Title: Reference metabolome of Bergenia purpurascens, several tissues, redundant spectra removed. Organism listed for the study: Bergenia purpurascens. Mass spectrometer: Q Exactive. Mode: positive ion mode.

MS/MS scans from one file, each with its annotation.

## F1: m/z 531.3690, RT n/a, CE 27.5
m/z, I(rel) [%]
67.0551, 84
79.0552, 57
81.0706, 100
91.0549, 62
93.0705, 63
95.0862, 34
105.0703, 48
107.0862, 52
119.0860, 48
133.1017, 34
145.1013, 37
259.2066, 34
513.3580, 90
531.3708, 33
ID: The ion is C32H51O6+.
Peak assignments: 531.3708: C32H51O6+ precursor; 513.3580: C32H49O5+ (H2O lost); 259.2066: C18H27O+; 145.1013: C11H13+; 133.1017: C10H13+; 119.0860: C9H11+; 107.0862: C8H11+; 105.0703: C8H9+; 95.0862: C7H11+; 93.0705: C7H9+; 91.0549: C7H7+; 81.0706: C6H9+; 79.0552: C6H7+; 67.0551: C5H7+

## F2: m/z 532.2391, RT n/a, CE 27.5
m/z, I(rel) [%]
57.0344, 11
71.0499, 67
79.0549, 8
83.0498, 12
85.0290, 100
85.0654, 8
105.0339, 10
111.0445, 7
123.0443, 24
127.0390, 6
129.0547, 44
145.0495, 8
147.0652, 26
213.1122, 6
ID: Ion C24H38NO12+, likely [M+NH4]+ of C24H34O12; structure open.
Peak assignments: 213.1122: C11H17O4+; 147.0652: C6H11O4+; 145.0495: C6H9O4+; 129.0547: C6H9O3+; 127.0390: C6H7O3+; 123.0443: C7H7O2+; 111.0445: C6H7O2+; 105.0339: C7H5O+; 85.0654: C5H9O+; 85.0290: C4H5O2+; 83.0498: C5H7O+; 79.0549: C6H7+; 71.0499: C4H7O+; 57.0344: C3H5O+

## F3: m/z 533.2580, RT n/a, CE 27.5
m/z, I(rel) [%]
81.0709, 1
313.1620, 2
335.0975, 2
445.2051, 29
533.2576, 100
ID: Ion C23H42NaO12+, likely [M+Na]+ of C23H42O12; structure open.
Peak assignments: 533.2576: C23H42NaO12+ precursor; 445.2051: C19H34NaO10+ (C4H8O2 lost); 335.0975: C13H19O10+ (C10H23NaO2 lost); 313.1620: C14H26NaO6+; 81.0709: C6H9+

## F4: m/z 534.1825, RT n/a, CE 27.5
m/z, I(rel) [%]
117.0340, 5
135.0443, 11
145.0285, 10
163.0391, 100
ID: Ion C22H32NO14+, likely [M+NH4]+ of C22H28O14; structure open.
Peak assignments: 163.0391: C9H7O3+; 145.0285: C9H5O2+; 135.0443: C8H7O2+; 117.0340: C8H5O+
Ranked candidates for C22H28O14 [M+NH4]+: 6% O=C(C=Cc1ccc(OC2OC(CO)C(O)C(O)C2O)c(O)c1)OC1CC(O)(C(=O)O)CC(O)C1O; 5% 4-O-(4-O-glucopyranosylcaffeoyl)quinic acid, O=C(C=Cc1ccc(OC2OC(CO)C(O)C(O)C2O)c(O)c1)OC1C(O)CC(O)(C(=O)O)CC1O; 3% O=C(C=Cc1ccc(O)c(O)c1)OC1CC(O)(C(=O)O)CC(O)C1OC1OC(CO)C(O)C(O)C1O (in silico); 86% something else

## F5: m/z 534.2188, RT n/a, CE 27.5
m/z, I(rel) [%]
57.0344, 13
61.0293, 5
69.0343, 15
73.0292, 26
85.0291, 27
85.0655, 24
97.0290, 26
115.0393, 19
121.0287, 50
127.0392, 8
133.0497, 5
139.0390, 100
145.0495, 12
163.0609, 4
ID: Ion C23H36NO13+, likely [M+NH4]+ of C23H32O13; structure open. Likely class: Fatty Acyls.
Peak assignments: 163.0609: C6H11O5+; 145.0495: C6H9O4+; 139.0390: C7H7O3+; 133.0497: C5H9O4+; 127.0392: C6H7O3+; 121.0287: C7H5O2+; 115.0393: C5H7O3+; 97.0290: C5H5O2+; 85.0655: C5H9O+; 85.0291: C4H5O2+; 73.0292: C3H5O2+; 69.0343: C4H5O+; 61.0293: C2H5O2+; 57.0344: C3H5O+

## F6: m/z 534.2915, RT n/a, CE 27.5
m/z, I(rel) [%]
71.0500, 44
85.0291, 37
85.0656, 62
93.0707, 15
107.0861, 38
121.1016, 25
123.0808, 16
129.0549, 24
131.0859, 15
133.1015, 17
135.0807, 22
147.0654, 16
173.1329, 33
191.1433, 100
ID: Ion C25H44NO11+, likely [M+NH4]+ of C25H40O11; structure open.
Peak assignments: 191.1433: C13H19O+; 173.1329: C13H17+; 147.0654: C6H11O4+; 135.0807: C9H11O+; 133.1015: C10H13+; 131.0859: C10H11+; 129.0549: C6H9O3+; 123.0808: C8H11O+; 121.1016: C9H13+; 107.0861: C8H11+; 93.0707: C7H9+; 85.0656: C5H9O+; 85.0291: C4H5O2+; 71.0500: C4H7O+

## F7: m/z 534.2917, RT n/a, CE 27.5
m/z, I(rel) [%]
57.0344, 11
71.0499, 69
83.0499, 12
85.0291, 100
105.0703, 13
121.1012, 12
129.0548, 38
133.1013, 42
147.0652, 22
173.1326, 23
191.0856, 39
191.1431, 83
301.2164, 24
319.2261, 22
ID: Ion C25H44NO11+, likely [M+NH4]+ of C25H40O11; structure open.
Peak assignments: 319.2261: C20H31O3+; 191.1431: C13H19O+; 191.0856: C15H11+; 173.1326: C13H17+; 147.0652: C6H11O4+; 133.1013: C10H13+; 129.0548: C6H9O3+; 121.1012: C9H13+; 105.0703: C8H9+; 85.0291: C4H5O2+; 83.0499: C5H7O+; 71.0499: C4H7O+; 57.0344: C3H5O+

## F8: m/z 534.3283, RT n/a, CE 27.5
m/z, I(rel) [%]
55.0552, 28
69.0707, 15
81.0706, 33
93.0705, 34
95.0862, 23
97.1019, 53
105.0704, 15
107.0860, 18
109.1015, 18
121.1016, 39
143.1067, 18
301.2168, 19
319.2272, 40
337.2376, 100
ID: Ion C26H48NO10+, likely [M+NH4]+ of C26H44O10; structure open.
Peak assignments: 337.2376: C20H33O4+ (C6H15NO6 lost); 143.1067: C8H15O2+; 121.1016: C9H13+; 109.1015: C8H13+; 107.0860: C8H11+; 105.0704: C8H9+; 97.1019: C7H13+; 95.0862: C7H11+; 93.0705: C7H9+; 81.0706: C6H9+; 69.0707: C5H9+; 55.0552: C4H7+

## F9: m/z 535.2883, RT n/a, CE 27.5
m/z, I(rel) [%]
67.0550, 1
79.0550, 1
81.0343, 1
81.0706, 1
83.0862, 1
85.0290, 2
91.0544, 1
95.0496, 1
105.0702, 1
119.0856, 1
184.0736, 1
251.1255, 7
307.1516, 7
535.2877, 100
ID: Ion C27H44NaO9+, likely [M+Na]+ of C27H44O9; structure open.
Peak assignments: 535.2877: C27H44NaO9+ precursor; 307.1516: C15H24NaO5+; 251.1255: C12H20NaO4+; 184.0736: C9H12O4+•; 119.0856: C9H11+; 105.0702: C8H9+; 95.0496: C6H7O+; 91.0544: C7H7+; 85.0290: C4H5O2+; 83.0862: C6H11+; 81.0706: C6H9+; 81.0343: C5H5O+; 79.0550: C6H7+; 67.0550: C5H7+

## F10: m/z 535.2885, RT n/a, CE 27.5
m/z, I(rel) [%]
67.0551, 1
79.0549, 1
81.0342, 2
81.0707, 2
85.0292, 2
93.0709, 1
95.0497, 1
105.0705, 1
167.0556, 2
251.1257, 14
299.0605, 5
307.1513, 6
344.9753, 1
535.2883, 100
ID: Ion C27H44NaO9+, likely [M+Na]+ of C27H44O9; structure open.
Peak assignments: 535.2883: C27H44NaO9+ precursor; 307.1513: C15H24NaO5+; 251.1257: C12H20NaO4+; 167.0556: C5H11O6+; 105.0705: C8H9+; 95.0497: C6H7O+; 93.0709: C7H9+; 85.0292: C4H5O2+; 81.0707: C6H9+; 81.0342: C5H5O+; 79.0549: C6H7+; 67.0551: C5H7+

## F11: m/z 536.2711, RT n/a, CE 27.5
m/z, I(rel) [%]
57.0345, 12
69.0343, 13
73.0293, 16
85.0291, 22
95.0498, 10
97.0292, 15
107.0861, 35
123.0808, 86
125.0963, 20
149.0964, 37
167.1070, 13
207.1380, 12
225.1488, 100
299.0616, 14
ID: Ion C24H42NO12+, likely [M+NH4]+ of C24H38O12; structure open.
Peak assignments: 299.0616: C9H15O11+; 225.1488: C13H21O3+; 207.1380: C13H19O2+; 167.1070: C10H15O2+; 149.0964: C10H13O+; 125.0963: C8H13O+; 123.0808: C8H11O+; 107.0861: C8H11+; 97.0292: C5H5O2+; 95.0498: C6H7O+; 85.0291: C4H5O2+; 73.0293: C3H5O2+; 69.0343: C4H5O+; 57.0345: C3H5O+
Ranked candidates for C24H38O12 [M+NH4]+: 23% CC(=O)C=CC12OC1(C)CC(OC1OC(COC3OCC(O)(CO)C3O)C(O)C(O)C1O)CC2(C)C; 3% CC(=O)C=CC12OC(CC1(C)C)CC2(C)OC1OC(COC2OCC(O)(CO)C2O)C(O)C(O)C1O (in silico); 74% something else

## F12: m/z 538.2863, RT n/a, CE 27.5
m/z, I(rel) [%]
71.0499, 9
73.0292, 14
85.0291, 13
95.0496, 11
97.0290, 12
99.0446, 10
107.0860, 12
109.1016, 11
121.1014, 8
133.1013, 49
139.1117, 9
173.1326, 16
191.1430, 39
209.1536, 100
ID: Ion C24H44NO12+, likely [M+NH4]+ of C24H40O12; structure open.
Peak assignments: 209.1536: C13H21O2+; 191.1430: C13H19O+; 173.1326: C13H17+; 139.1117: C9H15O+; 133.1013: C10H13+; 121.1014: C9H13+; 109.1016: C8H13+; 107.0860: C8H11+; 99.0446: C5H7O2+; 97.0290: C5H5O2+; 95.0496: C6H7O+; 85.0291: C4H5O2+; 73.0292: C3H5O2+; 71.0499: C4H7O+

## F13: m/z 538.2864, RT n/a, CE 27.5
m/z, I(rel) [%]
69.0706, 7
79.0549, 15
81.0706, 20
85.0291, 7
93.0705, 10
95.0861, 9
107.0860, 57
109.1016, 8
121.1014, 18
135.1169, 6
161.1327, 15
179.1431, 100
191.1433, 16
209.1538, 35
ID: Ion C24H44NO12+, likely [M+NH4]+ of C24H40O12; structure open.
Peak assignments: 209.1538: C13H21O2+; 191.1433: C13H19O+; 179.1431: C12H19O+; 161.1327: C12H17+; 135.1169: C10H15+; 121.1014: C9H13+; 109.1016: C8H13+; 107.0860: C8H11+; 95.0861: C7H11+; 93.0705: C7H9+; 85.0291: C4H5O2+; 81.0706: C6H9+; 79.0549: C6H7+; 69.0706: C5H9+

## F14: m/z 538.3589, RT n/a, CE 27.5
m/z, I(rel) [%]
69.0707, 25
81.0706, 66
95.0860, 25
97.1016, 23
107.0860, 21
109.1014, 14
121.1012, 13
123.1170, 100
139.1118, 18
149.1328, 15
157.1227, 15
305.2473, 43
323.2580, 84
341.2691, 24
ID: Ion C26H52NO10+, likely [M+NH4]+ of C26H48O10; structure open.
Peak assignments: 341.2691: C20H37O4+ (C6H15NO6 lost); 157.1227: C9H17O2+; 149.1328: C11H17+; 139.1118: C9H15O+; 123.1170: C9H15+; 121.1012: C9H13+; 109.1014: C8H13+; 107.0860: C8H11+; 97.1016: C7H13+; 95.0860: C7H11+; 81.0706: C6H9+; 69.0707: C5H9+

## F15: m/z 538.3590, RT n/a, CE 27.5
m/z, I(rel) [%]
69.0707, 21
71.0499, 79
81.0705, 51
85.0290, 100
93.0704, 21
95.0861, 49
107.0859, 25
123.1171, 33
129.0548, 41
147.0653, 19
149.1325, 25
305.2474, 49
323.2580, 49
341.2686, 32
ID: Ion C26H52NO10+, likely [M+NH4]+ of C26H48O10; structure open.
Peak assignments: 341.2686: C20H37O4+ (C6H15NO6 lost); 149.1325: C11H17+; 147.0653: C6H11O4+; 129.0548: C6H9O3+; 123.1171: C9H15+; 107.0859: C8H11+; 95.0861: C7H11+; 93.0704: C7H9+; 85.0290: C4H5O2+; 81.0705: C6H9+; 71.0499: C4H7O+; 69.0707: C5H9+

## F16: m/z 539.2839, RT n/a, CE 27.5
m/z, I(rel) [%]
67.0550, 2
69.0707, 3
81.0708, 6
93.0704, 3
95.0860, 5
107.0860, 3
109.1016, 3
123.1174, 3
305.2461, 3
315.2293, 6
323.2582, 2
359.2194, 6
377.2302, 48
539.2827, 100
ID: Ion C26H44NaO10+, likely [M+Na]+ of C26H44O10; structure open.
Peak assignments: 539.2827: C26H44NaO10+ precursor; 377.2302: C20H34NaO5+ (C6H10O5 lost); 359.2194: C20H32NaO4+ (C6H12O6 lost); 323.2582: C20H35O3+; 315.2293: C19H32NaO2+; 305.2461: C18H34NaO2+; 123.1174: C9H15+; 109.1016: C8H13+; 107.0860: C8H11+; 95.0860: C7H11+; 93.0704: C7H9+; 81.0708: C6H9+; 69.0707: C5H9+; 67.0550: C5H7+

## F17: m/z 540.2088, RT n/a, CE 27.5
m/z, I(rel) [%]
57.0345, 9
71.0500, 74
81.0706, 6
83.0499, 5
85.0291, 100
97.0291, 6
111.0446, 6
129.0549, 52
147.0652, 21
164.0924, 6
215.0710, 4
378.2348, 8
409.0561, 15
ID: Ion C25H34NO12+, likely [M+NH4]+ of C25H30O12; structure open.
Peak assignments: 215.0710: C13H11O3+; 164.0924: C6H14NO4+; 147.0652: C6H11O4+; 129.0549: C6H9O3+; 111.0446: C6H7O2+; 97.0291: C5H5O2+; 85.0291: C4H5O2+; 83.0499: C5H7O+; 81.0706: C6H9+; 71.0500: C4H7O+; 57.0345: C3H5O+

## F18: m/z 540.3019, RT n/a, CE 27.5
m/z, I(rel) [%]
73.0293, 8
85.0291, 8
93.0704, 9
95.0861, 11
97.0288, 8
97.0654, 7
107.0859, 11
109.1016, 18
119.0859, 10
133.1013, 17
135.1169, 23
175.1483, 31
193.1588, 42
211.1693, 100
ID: Ion C24H46NO12+, likely [M+NH4]+ of C24H42O12; structure open.
Peak assignments: 211.1693: C13H23O2+; 193.1588: C13H21O+; 175.1483: C13H19+; 135.1169: C10H15+; 133.1013: C10H13+; 119.0859: C9H11+; 109.1016: C8H13+; 107.0859: C8H11+; 97.0654: C6H9O+; 97.0288: C5H5O2+; 95.0861: C7H11+; 93.0704: C7H9+; 85.0291: C4H5O2+; 73.0293: C3H5O2+

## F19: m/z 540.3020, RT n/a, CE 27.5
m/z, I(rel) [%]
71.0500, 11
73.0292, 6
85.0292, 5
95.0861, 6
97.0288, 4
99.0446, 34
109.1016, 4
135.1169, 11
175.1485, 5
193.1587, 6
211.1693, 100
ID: Ion C24H46NO12+, likely [M+NH4]+ of C24H42O12; structure open.
Peak assignments: 211.1693: C13H23O2+; 193.1587: C13H21O+; 175.1485: C13H19+; 135.1169: C10H15+; 109.1016: C8H13+; 99.0446: C5H7O2+; 97.0288: C5H5O2+; 95.0861: C7H11+; 85.0292: C4H5O2+; 73.0292: C3H5O2+; 71.0500: C4H7O+

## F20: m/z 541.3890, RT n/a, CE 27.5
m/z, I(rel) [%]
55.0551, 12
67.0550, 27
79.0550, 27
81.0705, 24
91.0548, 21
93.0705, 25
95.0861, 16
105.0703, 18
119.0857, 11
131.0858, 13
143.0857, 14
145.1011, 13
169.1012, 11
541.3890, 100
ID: The ion is C34H53O5+.
Peak assignments: 541.3890: C34H53O5+ precursor; 169.1012: C13H13+; 145.1011: C11H13+; 143.0857: C11H11+; 131.0858: C10H11+; 119.0857: C9H11+; 105.0703: C8H9+; 95.0861: C7H11+; 93.0705: C7H9+; 91.0548: C7H7+; 81.0705: C6H9+; 79.0550: C6H7+; 67.0550: C5H7+; 55.0551: C4H7+

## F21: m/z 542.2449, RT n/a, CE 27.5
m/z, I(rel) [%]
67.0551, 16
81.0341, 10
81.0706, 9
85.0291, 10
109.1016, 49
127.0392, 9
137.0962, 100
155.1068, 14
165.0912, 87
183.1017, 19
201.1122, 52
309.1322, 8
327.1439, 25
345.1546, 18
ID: Ion C22H40NO14+, likely [M+NH4]+ of C22H36O14; structure open.
Peak assignments: 345.1546: C16H25O8+ (C6H15NO6 lost); 201.1122: C10H17O4+; 183.1017: C10H15O3+; 165.0912: C10H13O2+; 155.1068: C9H15O2+; 137.0962: C9H13O+; 127.0392: C6H7O3+; 109.1016: C8H13+; 85.0291: C4H5O2+; 81.0706: C6H9+; 81.0341: C5H5O+; 67.0551: C5H7+

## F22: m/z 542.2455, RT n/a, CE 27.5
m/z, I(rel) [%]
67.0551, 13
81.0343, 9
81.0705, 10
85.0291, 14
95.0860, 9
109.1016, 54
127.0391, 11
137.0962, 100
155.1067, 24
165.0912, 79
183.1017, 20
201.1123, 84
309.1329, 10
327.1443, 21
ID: Ion C22H40NO14+, likely [M+NH4]+ of C22H36O14; structure open.
Peak assignments: 201.1123: C10H17O4+; 183.1017: C10H15O3+; 165.0912: C10H13O2+; 155.1067: C9H15O2+; 137.0962: C9H13O+; 127.0391: C6H7O3+; 109.1016: C8H13+; 95.0860: C7H11+; 85.0291: C4H5O2+; 81.0705: C6H9+; 81.0343: C5H5O+; 67.0551: C5H7+

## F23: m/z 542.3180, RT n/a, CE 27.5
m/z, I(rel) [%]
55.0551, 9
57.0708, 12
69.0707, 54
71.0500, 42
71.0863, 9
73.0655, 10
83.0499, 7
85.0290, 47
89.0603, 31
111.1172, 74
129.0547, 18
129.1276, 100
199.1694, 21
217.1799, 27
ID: Ion C24H48NO12+, likely [M+NH4]+ of C24H44O12; structure open.
Peak assignments: 217.1799: C12H25O3+; 199.1694: C12H23O2+; 129.1276: C8H17O+; 129.0547: C6H9O3+; 111.1172: C8H15+; 89.0603: C4H9O2+; 85.0290: C4H5O2+; 83.0499: C5H7O+; 73.0655: C4H9O+; 71.0863: C5H11+; 71.0500: C4H7O+; 69.0707: C5H9+; 57.0708: C4H9+; 55.0551: C4H7+

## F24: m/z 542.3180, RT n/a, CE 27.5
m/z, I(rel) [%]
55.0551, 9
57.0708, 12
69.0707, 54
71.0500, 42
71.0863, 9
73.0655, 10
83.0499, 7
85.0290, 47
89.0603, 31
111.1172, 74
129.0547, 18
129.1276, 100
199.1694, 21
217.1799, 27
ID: Ion C24H48NO12+, likely [M+NH4]+ of C24H44O12; structure open.
Peak assignments: 217.1799: C12H25O3+; 199.1694: C12H23O2+; 129.1276: C8H17O+; 129.0547: C6H9O3+; 111.1172: C8H15+; 89.0603: C4H9O2+; 85.0290: C4H5O2+; 83.0499: C5H7O+; 73.0655: C4H9O+; 71.0863: C5H11+; 71.0500: C4H7O+; 69.0707: C5H9+; 57.0708: C4H9+; 55.0551: C4H7+

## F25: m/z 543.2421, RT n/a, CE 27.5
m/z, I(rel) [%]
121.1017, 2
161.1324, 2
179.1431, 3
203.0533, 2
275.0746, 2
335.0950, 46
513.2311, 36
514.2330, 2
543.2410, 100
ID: Ion C24H40NaO12+, likely [M+Na]+ of C24H40O12; structure open.
Peak assignments: 543.2410: C24H40NaO12+ precursor; 513.2311: C23H38NaO11+ (CH2O lost); 335.0950: C11H20NaO10+; 275.0746: C9H16NaO8+; 203.0533: C6H12NaO6+; 179.1431: C12H19O+; 161.1324: C12H17+; 121.1017: C9H13+

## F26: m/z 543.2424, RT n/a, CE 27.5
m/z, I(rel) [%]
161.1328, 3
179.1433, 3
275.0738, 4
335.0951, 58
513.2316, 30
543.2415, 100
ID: Ion C24H40NaO12+, likely [M+Na]+ of C24H40O12; structure open.
Peak assignments: 543.2415: C24H40NaO12+ precursor; 513.2316: C23H38NaO11+ (CH2O lost); 335.0951: C11H20NaO10+; 275.0738: C9H16NaO8+; 179.1433: C12H19O+; 161.1328: C12H17+

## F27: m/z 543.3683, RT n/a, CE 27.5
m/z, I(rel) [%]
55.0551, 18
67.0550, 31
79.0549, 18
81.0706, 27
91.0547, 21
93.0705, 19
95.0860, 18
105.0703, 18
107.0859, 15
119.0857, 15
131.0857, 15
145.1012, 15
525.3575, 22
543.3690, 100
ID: The ion is C33H51O6+.
Peak assignments: 543.3690: C33H51O6+ precursor; 525.3575: C33H49O5+ (H2O lost); 145.1012: C11H13+; 131.0857: C10H11+; 119.0857: C9H11+; 107.0859: C8H11+; 105.0703: C8H9+; 95.0860: C7H11+; 93.0705: C7H9+; 91.0547: C7H7+; 81.0706: C6H9+; 79.0549: C6H7+; 67.0550: C5H7+; 55.0551: C4H7+

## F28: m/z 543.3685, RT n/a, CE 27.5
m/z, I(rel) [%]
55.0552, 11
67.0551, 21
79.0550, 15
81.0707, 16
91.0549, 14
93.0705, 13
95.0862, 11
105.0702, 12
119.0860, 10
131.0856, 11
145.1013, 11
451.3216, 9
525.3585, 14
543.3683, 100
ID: The ion is C33H51O6+.
Peak assignments: 543.3683: C33H51O6+ precursor; 525.3585: C33H49O5+ (H2O lost); 451.3216: C30H43O3+ (C3H8O3 lost); 145.1013: C11H13+; 131.0856: C10H11+; 119.0860: C9H11+; 105.0702: C8H9+; 95.0862: C7H11+; 93.0705: C7H9+; 91.0549: C7H7+; 81.0707: C6H9+; 79.0550: C6H7+; 67.0551: C5H7+; 55.0552: C4H7+

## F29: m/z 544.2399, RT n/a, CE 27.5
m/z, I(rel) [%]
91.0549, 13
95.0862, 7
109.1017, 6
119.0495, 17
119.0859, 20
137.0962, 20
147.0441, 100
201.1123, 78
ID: Ion C25H38NO12+, likely [M+NH4]+ of C25H34O12; structure open.
Peak assignments: 201.1123: C10H17O4+; 147.0441: C9H7O2+; 137.0962: C9H13O+; 119.0859: C9H11+; 119.0495: C8H7O+; 109.1017: C8H13+; 95.0862: C7H11+; 91.0549: C7H7+

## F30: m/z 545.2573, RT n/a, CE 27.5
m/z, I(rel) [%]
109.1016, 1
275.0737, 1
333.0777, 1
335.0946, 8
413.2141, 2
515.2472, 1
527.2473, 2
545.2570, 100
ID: Ion C24H42NaO12+, likely [M+Na]+ of C24H42O12; structure open.
Peak assignments: 545.2570: C24H42NaO12+ precursor; 527.2473: C24H40NaO11+ (H2O lost); 515.2472: C23H40NaO11+ (CH2O lost); 413.2141: C19H34NaO8+ (C5H8O4 lost); 335.0946: C11H20NaO10+; 275.0737: C9H16NaO8+; 109.1016: C8H13+

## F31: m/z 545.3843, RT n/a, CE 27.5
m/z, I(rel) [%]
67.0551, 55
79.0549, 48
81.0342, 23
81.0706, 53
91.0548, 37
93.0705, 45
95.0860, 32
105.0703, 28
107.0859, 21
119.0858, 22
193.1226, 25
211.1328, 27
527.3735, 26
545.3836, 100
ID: The ion is C33H53O6+.
Peak assignments: 545.3836: C33H53O6+ precursor; 527.3735: C33H51O5+ (H2O lost); 211.1328: C12H19O3+; 193.1226: C12H17O2+; 119.0858: C9H11+; 107.0859: C8H11+; 105.0703: C8H9+; 95.0860: C7H11+; 93.0705: C7H9+; 91.0548: C7H7+; 81.0706: C6H9+; 81.0342: C5H5O+; 79.0549: C6H7+; 67.0551: C5H7+

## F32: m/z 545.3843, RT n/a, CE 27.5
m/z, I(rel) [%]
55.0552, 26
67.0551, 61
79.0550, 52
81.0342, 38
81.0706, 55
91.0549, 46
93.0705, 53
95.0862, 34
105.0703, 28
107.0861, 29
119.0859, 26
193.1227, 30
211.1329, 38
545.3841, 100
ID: The ion is C33H53O6+.
Peak assignments: 545.3841: C33H53O6+ precursor; 211.1329: C12H19O3+; 193.1227: C12H17O2+; 119.0859: C9H11+; 107.0861: C8H11+; 105.0703: C8H9+; 95.0862: C7H11+; 93.0705: C7H9+; 91.0549: C7H7+; 81.0706: C6H9+; 81.0342: C5H5O+; 79.0550: C6H7+; 67.0551: C5H7+; 55.0552: C4H7+

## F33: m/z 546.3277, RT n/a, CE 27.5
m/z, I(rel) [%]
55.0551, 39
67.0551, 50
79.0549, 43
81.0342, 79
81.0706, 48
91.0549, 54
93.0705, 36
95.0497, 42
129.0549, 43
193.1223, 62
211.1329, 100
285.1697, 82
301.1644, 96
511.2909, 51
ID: Ion C27H48NO10+, likely [M+NH4]+ of C27H44O10; structure open.
Peak assignments: 511.2909: C27H43O9+ (H2O + NH3 lost); 301.1644: C15H25O6+; 285.1697: C15H25O5+; 211.1329: C12H19O3+; 193.1223: C12H17O2+; 129.0549: C6H9O3+; 95.0497: C6H7O+; 93.0705: C7H9+; 91.0549: C7H7+; 81.0706: C6H9+; 81.0342: C5H5O+; 79.0549: C6H7+; 67.0551: C5H7+; 55.0551: C4H7+
